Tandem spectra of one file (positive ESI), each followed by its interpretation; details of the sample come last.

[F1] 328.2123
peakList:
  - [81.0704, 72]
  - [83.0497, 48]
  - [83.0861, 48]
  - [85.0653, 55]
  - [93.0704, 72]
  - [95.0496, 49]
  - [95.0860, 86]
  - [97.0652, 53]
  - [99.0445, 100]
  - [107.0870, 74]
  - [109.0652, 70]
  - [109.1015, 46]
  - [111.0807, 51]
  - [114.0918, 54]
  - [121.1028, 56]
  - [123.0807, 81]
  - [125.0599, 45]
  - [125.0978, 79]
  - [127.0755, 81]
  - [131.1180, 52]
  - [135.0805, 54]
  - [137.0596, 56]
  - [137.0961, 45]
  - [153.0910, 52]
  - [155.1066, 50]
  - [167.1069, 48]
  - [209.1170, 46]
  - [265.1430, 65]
Composition C17H30NO5+; not identified further. This ion alone may not settle the call. Confidence 0.92. tR 3.2 min.
Peak formulas, by exact mass: 265.1430: C15H21O4+ (loss of C2H9NO) | 209.1170: C12H17O3+ | 167.1069: C10H15O2+ | 155.1066: C9H15O2+ | 153.0910: C9H13O2+ | 137.0961: C9H13O+ | 137.0596: C8H9O2+ | 127.0755: C7H11O2+ | 125.0599: C7H9O2+ | 114.0918: C6H12NO+ | 111.0807: C7H11O+ | 109.1015: C8H13+ | 109.0652: C7H9O+ | 99.0445: C5H7O2+ | 97.0652: C6H9O+ | 95.0860: C7H11+ | 95.0496: C6H7O+ | 93.0704: C7H9+ | 85.0653: C5H9O+ | 83.0861: C6H11+ | 83.0497: C5H7O+ | 81.0704: C6H9+

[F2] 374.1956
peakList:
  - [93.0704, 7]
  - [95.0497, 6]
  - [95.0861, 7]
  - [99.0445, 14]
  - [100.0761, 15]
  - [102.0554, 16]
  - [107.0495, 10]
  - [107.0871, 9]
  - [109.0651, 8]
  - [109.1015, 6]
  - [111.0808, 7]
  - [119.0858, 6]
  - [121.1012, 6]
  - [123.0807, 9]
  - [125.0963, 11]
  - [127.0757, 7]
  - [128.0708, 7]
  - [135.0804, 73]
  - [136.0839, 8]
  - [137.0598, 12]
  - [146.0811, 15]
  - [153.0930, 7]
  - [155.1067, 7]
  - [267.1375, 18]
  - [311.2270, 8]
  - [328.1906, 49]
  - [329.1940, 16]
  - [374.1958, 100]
C21H28NO5+; most likely C21H27NO5 as [M+H]+. No structure assigned. Confidence 0.96. tR 3.2 min.
Chance of each structure for C21H27NO5 [M+H]+: CC(NCC(O)COc1ccc(C(C)(C)c2ccc(O)cc2)cc1)C(=O)O (in silico): 0.13 | something else: 0.87
Peak formulas, by exact mass: 374.1958: C21H28NO5+ (precursor) | 328.1906: C20H26NO3+ (loss of CH2O2) | 267.1375: C18H19O2+ | 155.1067: C9H15O2+ | 146.0811: C6H12NO3+ | 137.0598: C8H9O2+ | 128.0708: C6H10NO2+ | 127.0757: C7H11O2+ | 119.0858: C9H11+ | 111.0808: C7H11O+ | 109.1015: C8H13+ | 109.0651: C7H9O+ | 107.0495: C7H7O+ | 102.0554: C4H8NO2+ | 100.0761: C5H10NO+ | 99.0445: C5H7O2+ | 95.0861: C7H11+ | 95.0497: C6H7O+ | 93.0704: C7H9+

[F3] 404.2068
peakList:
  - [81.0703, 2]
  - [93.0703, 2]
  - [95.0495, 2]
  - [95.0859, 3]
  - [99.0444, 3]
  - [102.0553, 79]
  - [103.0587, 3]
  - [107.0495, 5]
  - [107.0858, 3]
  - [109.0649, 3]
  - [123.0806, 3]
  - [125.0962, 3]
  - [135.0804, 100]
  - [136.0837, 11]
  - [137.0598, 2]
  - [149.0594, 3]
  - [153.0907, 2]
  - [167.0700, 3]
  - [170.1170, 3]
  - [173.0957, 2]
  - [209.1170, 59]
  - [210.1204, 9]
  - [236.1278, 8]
C22H30NO6+; most likely C22H29NO6 as [M+H]+. No structure assigned. Class: Benzene and substituted derivatives. Confidence 0.92. tR 3.4 min.
Peak formulas, by exact mass: 236.1278: C13H18NO3+ | 209.1170: C12H17O3+ | 107.0495: C7H7O+ | 102.0553: C4H8NO2+

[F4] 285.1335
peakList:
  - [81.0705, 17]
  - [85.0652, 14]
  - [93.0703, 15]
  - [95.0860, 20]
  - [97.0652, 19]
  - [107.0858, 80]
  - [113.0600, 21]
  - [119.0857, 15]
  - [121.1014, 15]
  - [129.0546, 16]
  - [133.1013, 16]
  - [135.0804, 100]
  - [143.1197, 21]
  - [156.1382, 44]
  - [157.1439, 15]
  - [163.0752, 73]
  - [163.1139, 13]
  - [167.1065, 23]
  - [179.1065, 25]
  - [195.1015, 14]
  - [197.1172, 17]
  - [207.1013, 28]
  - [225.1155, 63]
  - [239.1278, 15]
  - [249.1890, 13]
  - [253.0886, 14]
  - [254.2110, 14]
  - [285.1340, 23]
Composition C14H21O6+; not identified further. Confidence 0.98. tR 3.5 min.
Peak formulas, by exact mass: 285.1340: C14H21O6+ (precursor) | 239.1278: C13H19O4+ (loss of CH2O2) | 207.1013: C12H15O3+ (loss of C2H6O3) | 197.1172: C11H17O3+ (loss of C3H4O3) | 195.1015: C11H15O3+ (loss of C3H6O3) | 179.1065: C11H15O2+ | 167.1065: C10H15O2+ | 163.0752: C10H11O2+ | 133.1013: C10H13+ | 129.0546: C6H9O3+ | 119.0857: C9H11+ | 113.0600: C6H9O2+ | 107.0858: C8H11+ | 97.0652: C6H9O+ | 95.0860: C7H11+ | 93.0703: C7H9+ | 85.0652: C5H9O+ | 81.0705: C6H9+

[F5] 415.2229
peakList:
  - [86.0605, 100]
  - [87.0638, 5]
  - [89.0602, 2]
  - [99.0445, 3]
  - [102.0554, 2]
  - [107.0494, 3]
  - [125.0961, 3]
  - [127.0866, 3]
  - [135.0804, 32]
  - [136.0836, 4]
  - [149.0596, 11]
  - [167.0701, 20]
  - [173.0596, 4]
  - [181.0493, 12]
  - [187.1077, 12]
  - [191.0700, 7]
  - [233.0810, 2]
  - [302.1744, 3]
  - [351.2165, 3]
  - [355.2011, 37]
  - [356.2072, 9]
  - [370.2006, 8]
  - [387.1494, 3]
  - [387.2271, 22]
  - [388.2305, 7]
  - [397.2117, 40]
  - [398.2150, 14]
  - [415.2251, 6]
C23H31N2O5+; most likely C23H30N2O5 as [M+H]+. No structure assigned. Confidence 0.84. tR 3.7 min.
Peak formulas, by exact mass: 415.2251: C23H31N2O5+ (precursor) | 397.2117: C23H29N2O4+ (loss of H2O) | 387.2271: C22H31N2O4+ (loss of CO) | 370.2006: C22H28NO4+ (loss of CH3NO) | 355.2011: C21H27N2O3+ (loss of C2H4O2) | 191.0700: C11H11O3+ | 187.1077: C8H15N2O3+ | 181.0493: C9H9O4+ | 173.0596: C11H9O2+ | 167.0701: C9H11O3+ | 149.0596: C9H9O2+ | 86.0605: C4H8NO+

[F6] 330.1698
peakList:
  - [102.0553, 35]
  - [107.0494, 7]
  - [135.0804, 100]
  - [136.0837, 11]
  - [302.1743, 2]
C19H24NO4+; most likely C19H23NO4 as [M+H]+. No structure assigned. Class: Benzene and substituted derivatives. Confidence 0.98. tR 3.7 min.
Chance of each structure for C19H23NO4 [M+H]+: CC(C)(c1ccc(O)cc1)c1ccc(OCC(O)CNC=O)cc1 (in silico): 0.20 | something else: 0.80
Peak formulas, by exact mass: 107.0494: C7H7O+ | 102.0553: C4H8NO2+

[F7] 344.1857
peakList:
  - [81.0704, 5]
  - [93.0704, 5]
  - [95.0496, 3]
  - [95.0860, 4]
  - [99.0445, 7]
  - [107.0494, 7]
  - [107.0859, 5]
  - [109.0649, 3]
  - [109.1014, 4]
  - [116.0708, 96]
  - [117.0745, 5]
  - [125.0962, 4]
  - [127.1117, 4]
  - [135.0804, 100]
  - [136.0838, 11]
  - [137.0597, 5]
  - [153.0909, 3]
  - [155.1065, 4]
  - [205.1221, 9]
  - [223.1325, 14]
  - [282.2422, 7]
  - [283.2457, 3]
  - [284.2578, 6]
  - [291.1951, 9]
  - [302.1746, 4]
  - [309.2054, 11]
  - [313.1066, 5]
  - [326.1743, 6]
Composition C20H26NO4+; not identified further. Class: Benzene and substituted derivatives. Confidence 1.00. tR 3.7 min.
Peak formulas, by exact mass: 326.1743: C20H24NO3+ (loss of H2O) | 223.1325: C13H19O3+ | 205.1221: C13H17O2+ | 155.1065: C9H15O2+ | 137.0597: C8H9O2+ | 127.1117: C8H15O+ | 116.0708: C5H10NO2+ | 107.0859: C8H11+ | 107.0494: C7H7O+ | 99.0445: C5H7O2+ | 95.0860: C7H11+ | 93.0704: C7H9+ | 81.0704: C6H9+

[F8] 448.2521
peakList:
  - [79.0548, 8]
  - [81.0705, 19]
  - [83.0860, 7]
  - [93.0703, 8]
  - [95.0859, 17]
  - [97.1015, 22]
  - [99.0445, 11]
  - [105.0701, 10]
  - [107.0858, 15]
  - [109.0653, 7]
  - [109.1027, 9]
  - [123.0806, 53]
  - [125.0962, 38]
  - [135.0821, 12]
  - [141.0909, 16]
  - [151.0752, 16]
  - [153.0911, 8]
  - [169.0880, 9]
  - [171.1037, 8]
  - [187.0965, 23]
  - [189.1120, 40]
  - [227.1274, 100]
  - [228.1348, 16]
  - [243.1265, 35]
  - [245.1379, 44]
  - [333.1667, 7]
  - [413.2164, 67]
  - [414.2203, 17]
Composition C21H38NO9+; not identified further. Confidence 0.96. tR 3.8 min.
Peak formulas, by exact mass: 413.2164: C21H33O8+ (loss of H2O + NH3) | 245.1379: C12H21O5+ | 243.1265: C15H17NO2+• | 227.1274: C12H19O4+ | 189.1120: C9H17O4+ | 187.0965: C9H15O4+ | 153.0911: C9H13O2+ | 151.0752: C9H11O2+ | 141.0909: C8H13O2+ | 109.0653: C7H9O+ | 107.0858: C8H11+ | 105.0701: C8H9+ | 99.0445: C5H7O2+ | 97.1015: C7H13+ | 95.0859: C7H11+ | 93.0703: C7H9+ | 83.0860: C6H11+ | 81.0705: C6H9+ | 79.0548: C6H7+

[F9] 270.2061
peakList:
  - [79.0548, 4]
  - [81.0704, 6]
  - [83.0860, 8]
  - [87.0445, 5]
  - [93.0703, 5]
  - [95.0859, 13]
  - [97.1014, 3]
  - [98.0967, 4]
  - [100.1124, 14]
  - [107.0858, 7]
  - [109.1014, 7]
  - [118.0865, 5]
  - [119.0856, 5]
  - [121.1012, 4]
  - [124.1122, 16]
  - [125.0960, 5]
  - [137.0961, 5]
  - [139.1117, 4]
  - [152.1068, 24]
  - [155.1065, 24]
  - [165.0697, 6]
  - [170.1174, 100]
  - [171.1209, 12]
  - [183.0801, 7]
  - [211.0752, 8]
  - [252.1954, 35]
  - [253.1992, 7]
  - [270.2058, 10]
C15H28NO3+; most likely C15H27NO3 as [M+H]+. No structure assigned. Confidence 0.82. tR 3.8 min.
Peak formulas, by exact mass: 270.2058: C15H28NO3+ (precursor) | 252.1954: C15H26NO2+ (loss of H2O) | 170.1174: C9H16NO2+ | 155.1065: C9H15O2+ | 152.1068: C9H14NO+ | 137.0961: C9H13O+ | 124.1122: C8H14N+ | 119.0856: C9H11+ | 118.0865: C5H12NO2+ | 109.1014: C8H13+ | 107.0858: C8H11+ | 100.1124: C6H14N+ | 95.0859: C7H11+ | 93.0703: C7H9+ | 87.0445: C4H7O2+ | 83.0860: C6H11+ | 81.0704: C6H9+

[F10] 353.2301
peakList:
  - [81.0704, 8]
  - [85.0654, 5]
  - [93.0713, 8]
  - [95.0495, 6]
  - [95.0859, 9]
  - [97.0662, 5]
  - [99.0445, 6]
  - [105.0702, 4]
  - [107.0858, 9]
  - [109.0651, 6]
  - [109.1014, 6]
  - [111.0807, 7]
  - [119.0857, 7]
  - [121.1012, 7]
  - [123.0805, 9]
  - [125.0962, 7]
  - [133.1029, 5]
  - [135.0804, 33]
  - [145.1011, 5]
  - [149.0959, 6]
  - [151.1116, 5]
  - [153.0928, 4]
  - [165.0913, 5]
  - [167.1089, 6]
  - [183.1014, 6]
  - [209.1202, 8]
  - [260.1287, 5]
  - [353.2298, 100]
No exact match. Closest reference: 5-(1,2,4a,5-tetramethyl-7-oxo-3,4,8,8a-tetrahydro-2H-naphthalen-1-yl)-3-methylpentanoic acid, CC1=CC(=O)CC2C1(C)CCC(C)C2(C)CCC(C)CC(=O)O ([M+H]+ 321.2424), shifted by +31.9898 (+O2). 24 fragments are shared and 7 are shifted. Formula C20H32O5, [M+H]+. The link is tentative. tR 3.8 min.
Peak formulas, by exact mass: 353.2298: C20H33O5+ (precursor) | 183.1014: C10H15O3+ | 165.0913: C10H13O2+ | 151.1116: C10H15O+ | 149.0959: C10H13O+ | 145.1011: C11H13+ | 119.0857: C9H11+ | 111.0807: C7H11O+ | 109.1014: C8H13+ | 109.0651: C7H9O+ | 107.0858: C8H11+ | 105.0702: C8H9+ | 99.0445: C5H7O2+ | 95.0859: C7H11+ | 95.0495: C6H7O+ | 85.0654: C5H9O+ | 81.0704: C6H9+

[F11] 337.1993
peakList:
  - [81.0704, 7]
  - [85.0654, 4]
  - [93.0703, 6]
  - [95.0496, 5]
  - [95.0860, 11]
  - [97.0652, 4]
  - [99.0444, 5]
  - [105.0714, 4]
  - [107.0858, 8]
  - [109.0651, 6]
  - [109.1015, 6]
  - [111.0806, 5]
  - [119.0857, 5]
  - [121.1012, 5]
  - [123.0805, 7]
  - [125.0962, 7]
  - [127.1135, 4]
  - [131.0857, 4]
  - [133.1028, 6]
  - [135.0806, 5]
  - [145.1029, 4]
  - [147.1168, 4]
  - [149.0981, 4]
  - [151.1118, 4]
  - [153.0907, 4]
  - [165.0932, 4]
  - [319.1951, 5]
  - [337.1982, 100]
Unknown. tR 3.9 min.

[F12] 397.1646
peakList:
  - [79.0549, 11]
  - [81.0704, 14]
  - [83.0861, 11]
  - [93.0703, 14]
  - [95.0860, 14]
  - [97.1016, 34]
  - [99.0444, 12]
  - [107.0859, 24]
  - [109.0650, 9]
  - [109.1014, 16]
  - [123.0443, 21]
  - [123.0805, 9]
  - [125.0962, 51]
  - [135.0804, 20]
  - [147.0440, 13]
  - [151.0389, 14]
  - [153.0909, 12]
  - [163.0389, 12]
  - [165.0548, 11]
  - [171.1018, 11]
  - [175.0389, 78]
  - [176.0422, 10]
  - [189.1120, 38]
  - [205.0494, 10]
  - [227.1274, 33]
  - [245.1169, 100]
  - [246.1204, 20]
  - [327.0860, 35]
Ion formula probably C23H25O6+. Confidence 0.56. tR 4.0 min.
Peak formulas, by exact mass: 327.0860: C18H15O6+ (loss of C5H10) | 245.1169: C15H17O3+ | 227.1274: C12H19O4+ | 205.0494: C11H9O4+ | 189.1120: C9H17O4+ | 175.0389: C10H7O3+ | 171.1018: C9H15O3+ | 165.0548: C9H9O3+ | 163.0389: C9H7O3+ | 153.0909: C9H13O2+ | 151.0389: C8H7O3+ | 147.0440: C9H7O2+ | 123.0443: C7H7O2+ | 109.1014: C8H13+ | 109.0650: C7H9O+ | 107.0859: C8H11+ | 99.0444: C5H7O2+ | 97.1016: C7H13+ | 95.0860: C7H11+ | 93.0703: C7H9+ | 83.0861: C6H11+ | 81.0704: C6H9+ | 79.0549: C6H7+

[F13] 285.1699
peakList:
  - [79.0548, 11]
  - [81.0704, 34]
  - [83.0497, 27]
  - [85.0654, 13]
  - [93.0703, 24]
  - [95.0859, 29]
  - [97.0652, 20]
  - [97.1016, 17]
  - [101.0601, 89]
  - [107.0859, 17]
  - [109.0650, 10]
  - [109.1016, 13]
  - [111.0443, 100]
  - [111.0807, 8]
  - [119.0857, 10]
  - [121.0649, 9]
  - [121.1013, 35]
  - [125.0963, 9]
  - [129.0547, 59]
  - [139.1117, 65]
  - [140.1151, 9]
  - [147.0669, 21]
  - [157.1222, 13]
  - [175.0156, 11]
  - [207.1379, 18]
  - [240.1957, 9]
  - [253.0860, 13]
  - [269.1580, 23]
Composition C15H25O5+; not identified further. Confidence 0.99. tR 4.0 min.
Peak formulas, by exact mass: 207.1379: C13H19O2+ (loss of C2H6O3) | 157.1222: C9H17O2+ | 139.1117: C9H15O+ | 129.0547: C6H9O3+ | 121.0649: C8H9O+ | 119.0857: C9H11+ | 111.0807: C7H11O+ | 111.0443: C6H7O2+ | 109.1016: C8H13+ | 109.0650: C7H9O+ | 107.0859: C8H11+ | 101.0601: C5H9O2+ | 97.1016: C7H13+ | 97.0652: C6H9O+ | 95.0859: C7H11+ | 93.0703: C7H9+ | 85.0654: C5H9O+ | 83.0497: C5H7O+ | 81.0704: C6H9+ | 79.0548: C6H7+

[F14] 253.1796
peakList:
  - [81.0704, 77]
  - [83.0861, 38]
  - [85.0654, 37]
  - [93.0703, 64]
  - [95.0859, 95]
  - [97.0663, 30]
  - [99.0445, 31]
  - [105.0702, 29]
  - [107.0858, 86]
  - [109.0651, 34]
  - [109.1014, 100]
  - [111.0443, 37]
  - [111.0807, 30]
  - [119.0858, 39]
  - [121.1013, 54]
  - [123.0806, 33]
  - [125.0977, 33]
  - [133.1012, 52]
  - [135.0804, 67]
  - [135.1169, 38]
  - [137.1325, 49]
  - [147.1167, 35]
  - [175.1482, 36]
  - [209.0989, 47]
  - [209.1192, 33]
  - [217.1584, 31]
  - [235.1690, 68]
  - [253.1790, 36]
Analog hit: b-Caryophyllene oxide | C=C1CCC2OC2(C)CCC2C1CC2(C)C | [M+H]+ | delta +31.9898 | +O2. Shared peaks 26, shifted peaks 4. Likely C15H24O3, observed as [M+H]+. The link is tentative. tR 4.0 min.
Peak formulas, by exact mass: 253.1790: C15H25O3+ (precursor) | 235.1690: C15H23O2+ (loss of H2O) | 175.1482: C13H19+ (loss of C2H6O3) | 147.1167: C11H15+ | 137.1325: C10H17+ | 135.1169: C10H15+ | 133.1012: C10H13+ | 119.0858: C9H11+ | 111.0807: C7H11O+ | 111.0443: C6H7O2+ | 109.1014: C8H13+ | 109.0651: C7H9O+ | 107.0858: C8H11+ | 105.0702: C8H9+ | 99.0445: C5H7O2+ | 95.0859: C7H11+ | 93.0703: C7H9+ | 85.0654: C5H9O+ | 83.0861: C6H11+ | 81.0704: C6H9+

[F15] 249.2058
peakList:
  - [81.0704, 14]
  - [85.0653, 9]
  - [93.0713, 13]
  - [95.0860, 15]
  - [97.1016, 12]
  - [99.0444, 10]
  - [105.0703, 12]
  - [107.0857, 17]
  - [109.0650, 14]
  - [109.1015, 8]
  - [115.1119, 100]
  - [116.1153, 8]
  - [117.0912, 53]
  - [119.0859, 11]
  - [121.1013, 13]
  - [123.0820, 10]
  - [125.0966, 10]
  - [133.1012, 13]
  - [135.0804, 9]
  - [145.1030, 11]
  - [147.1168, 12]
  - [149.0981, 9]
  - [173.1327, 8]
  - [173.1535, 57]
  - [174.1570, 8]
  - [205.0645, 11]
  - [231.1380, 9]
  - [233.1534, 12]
C13H29O4+; most likely C13H28O4 as [M+H]+. No structure assigned. Class: Organooxygen compounds. Confidence 0.93. tR 4.0 min.
Peak formulas, by exact mass: 173.1535: C10H21O2+ (loss of C3H8O2) | 147.1168: C11H15+ | 133.1012: C10H13+ | 119.0859: C9H11+ | 117.0912: C6H13O2+ | 115.1119: C7H15O+ | 109.1015: C8H13+ | 109.0650: C7H9O+ | 107.0857: C8H11+ | 105.0703: C8H9+ | 99.0444: C5H7O2+ | 97.1016: C7H13+ | 95.0860: C7H11+ | 85.0653: C5H9O+ | 81.0704: C6H9+

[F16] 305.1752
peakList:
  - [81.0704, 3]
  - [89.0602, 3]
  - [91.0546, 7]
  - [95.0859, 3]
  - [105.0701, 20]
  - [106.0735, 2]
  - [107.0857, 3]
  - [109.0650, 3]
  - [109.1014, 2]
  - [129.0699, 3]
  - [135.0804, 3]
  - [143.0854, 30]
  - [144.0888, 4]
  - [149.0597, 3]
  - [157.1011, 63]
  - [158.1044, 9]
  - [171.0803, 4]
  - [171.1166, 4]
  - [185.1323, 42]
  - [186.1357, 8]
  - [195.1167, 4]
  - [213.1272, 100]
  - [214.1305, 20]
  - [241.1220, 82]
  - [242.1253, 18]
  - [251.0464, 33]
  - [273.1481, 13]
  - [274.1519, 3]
Composition C18H25O4+; not identified further. Confidence 0.99. tR 5.2 min.
Peak formulas, by exact mass: 273.1481: C17H21O3+ (loss of CH4O) | 241.1220: C16H17O2+ (loss of C2H8O2) | 213.1272: C15H17O+ (loss of C3H8O3) | 195.1167: C15H15+ | 185.1323: C14H17+ | 171.0803: C12H11O+ | 157.1011: C12H13+ | 143.0854: C11H11+ | 105.0701: C8H9+ | 91.0546: C7H7+

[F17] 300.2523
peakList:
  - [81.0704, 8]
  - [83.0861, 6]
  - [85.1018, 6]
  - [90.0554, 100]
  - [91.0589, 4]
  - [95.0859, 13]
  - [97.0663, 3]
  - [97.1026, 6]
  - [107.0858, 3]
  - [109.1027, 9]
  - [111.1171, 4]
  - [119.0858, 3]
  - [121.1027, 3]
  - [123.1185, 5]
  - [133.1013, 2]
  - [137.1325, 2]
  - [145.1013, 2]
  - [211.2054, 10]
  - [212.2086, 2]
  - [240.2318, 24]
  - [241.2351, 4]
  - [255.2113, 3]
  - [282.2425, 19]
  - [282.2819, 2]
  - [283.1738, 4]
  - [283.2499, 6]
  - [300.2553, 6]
C17H34NO3+; most likely C17H33NO3 as [M+H]+. No structure assigned. Class: Carboxylic acids and derivatives. Confidence 0.96. tR 5.4 min.
Chance of each structure for C17H33NO3 [M+H]+: 3-(tetradecanoylamino)propanoic acid, CCCCCCCCCCCCCC(=O)NCCC(=O)O: 0.36 | something else: 0.64
Peak formulas, by exact mass: 300.2553: C17H34NO3+ (precursor) | 282.2425: C17H32NO2+ (loss of H2O) | 240.2318: C15H30NO+ (loss of C2H4O2) | 211.2054: C14H27O+ (loss of C3H7NO2) | 95.0859: C7H11+ | 90.0554: C3H8NO2+ | 85.1018: C6H13+ | 83.0861: C6H11+ | 81.0704: C6H9+

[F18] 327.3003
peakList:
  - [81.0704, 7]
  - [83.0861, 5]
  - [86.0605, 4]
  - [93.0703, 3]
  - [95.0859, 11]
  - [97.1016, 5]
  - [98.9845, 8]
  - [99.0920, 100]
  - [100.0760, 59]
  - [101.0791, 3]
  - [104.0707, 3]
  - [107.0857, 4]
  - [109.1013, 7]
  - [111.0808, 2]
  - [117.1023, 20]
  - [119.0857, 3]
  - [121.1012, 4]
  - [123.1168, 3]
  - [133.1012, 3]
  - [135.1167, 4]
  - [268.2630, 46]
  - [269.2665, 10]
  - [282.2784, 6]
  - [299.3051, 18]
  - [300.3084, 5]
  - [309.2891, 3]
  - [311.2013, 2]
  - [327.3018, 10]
C19H39N2O2+; most likely C19H38N2O2 as [M+H]+. No structure assigned. Confidence 0.96. tR 5.4 min.
Peak formulas, by exact mass: 327.3018: C19H39N2O2+ (precursor) | 299.3051: C18H39N2O+ (loss of CO) | 282.2784: C18H36NO+ (loss of CH3NO) | 268.2630: C17H34NO+ (loss of C2H5NO) | 117.1023: C5H13N2O+ | 109.1013: C8H13+ | 100.0760: C5H10NO+ | 99.0920: C5H11N2+ | 97.1016: C7H13+ | 95.0859: C7H11+ | 83.0861: C6H11+ | 81.0704: C6H9+

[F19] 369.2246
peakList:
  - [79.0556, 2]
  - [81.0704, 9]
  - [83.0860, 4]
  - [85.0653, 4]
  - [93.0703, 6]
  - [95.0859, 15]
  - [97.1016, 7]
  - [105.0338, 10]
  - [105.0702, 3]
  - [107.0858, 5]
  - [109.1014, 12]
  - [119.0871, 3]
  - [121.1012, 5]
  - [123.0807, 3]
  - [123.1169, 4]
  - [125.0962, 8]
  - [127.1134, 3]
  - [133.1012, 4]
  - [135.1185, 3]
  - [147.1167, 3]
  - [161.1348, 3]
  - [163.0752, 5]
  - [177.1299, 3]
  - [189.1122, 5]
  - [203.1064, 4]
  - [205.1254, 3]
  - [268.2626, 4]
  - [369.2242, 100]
Composition C18H34NaO6+; not identified further. This ion alone may not settle the call. Confidence 0.94. tR 5.4 min.
Peak formulas, by exact mass: 369.2242: C18H34NaO6+ (precursor) | 189.1122: C9H17O4+ | 163.0752: C10H11O2+ | 147.1167: C11H15+ | 133.1012: C10H13+ | 123.1169: C9H15+ | 109.1014: C8H13+ | 107.0858: C8H11+ | 105.0702: C8H9+ | 105.0338: C7H5O+ | 97.1016: C7H13+ | 95.0859: C7H11+ | 93.0703: C7H9+ | 85.0653: C5H9O+ | 83.0860: C6H11+ | 81.0704: C6H9+

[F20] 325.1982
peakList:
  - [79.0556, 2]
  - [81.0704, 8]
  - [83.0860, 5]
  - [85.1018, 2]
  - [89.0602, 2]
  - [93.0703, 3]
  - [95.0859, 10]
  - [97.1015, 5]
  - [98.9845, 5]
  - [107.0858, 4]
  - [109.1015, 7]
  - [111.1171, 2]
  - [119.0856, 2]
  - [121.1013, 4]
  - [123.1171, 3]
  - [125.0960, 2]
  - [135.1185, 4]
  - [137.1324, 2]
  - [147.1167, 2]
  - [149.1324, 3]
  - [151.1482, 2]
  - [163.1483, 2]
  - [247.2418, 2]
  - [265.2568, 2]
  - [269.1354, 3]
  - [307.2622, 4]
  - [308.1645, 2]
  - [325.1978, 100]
C16H30NaO5+; most likely C16H30O5 as [M+Na]+. No structure assigned. This ion alone may not settle the call. Confidence 0.91. tR 5.6 min.
Peak formulas, by exact mass: 325.1978: C16H30NaO5+ (precursor) | 269.1354: C12H22NaO5+ (loss of C4H8) | 163.1483: C12H19+ | 151.1482: C11H19+ | 149.1324: C11H17+ | 147.1167: C11H15+ | 137.1324: C10H17+ | 123.1171: C9H15+ | 119.0856: C9H11+ | 111.1171: C8H15+ | 109.1015: C8H13+ | 107.0858: C8H11+ | 97.1015: C7H13+ | 95.0859: C7H11+ | 93.0703: C7H9+ | 89.0602: C4H9O2+ | 85.1018: C6H13+ | 83.0860: C6H11+ | 81.0704: C6H9+

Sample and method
Listed for the study as a whole: Homo sapiens, environmental samples
Acquired on: Orbitrap (Q-Exactive)
Preparation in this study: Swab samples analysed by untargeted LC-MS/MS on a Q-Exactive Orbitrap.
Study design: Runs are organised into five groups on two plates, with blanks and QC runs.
Material: swab
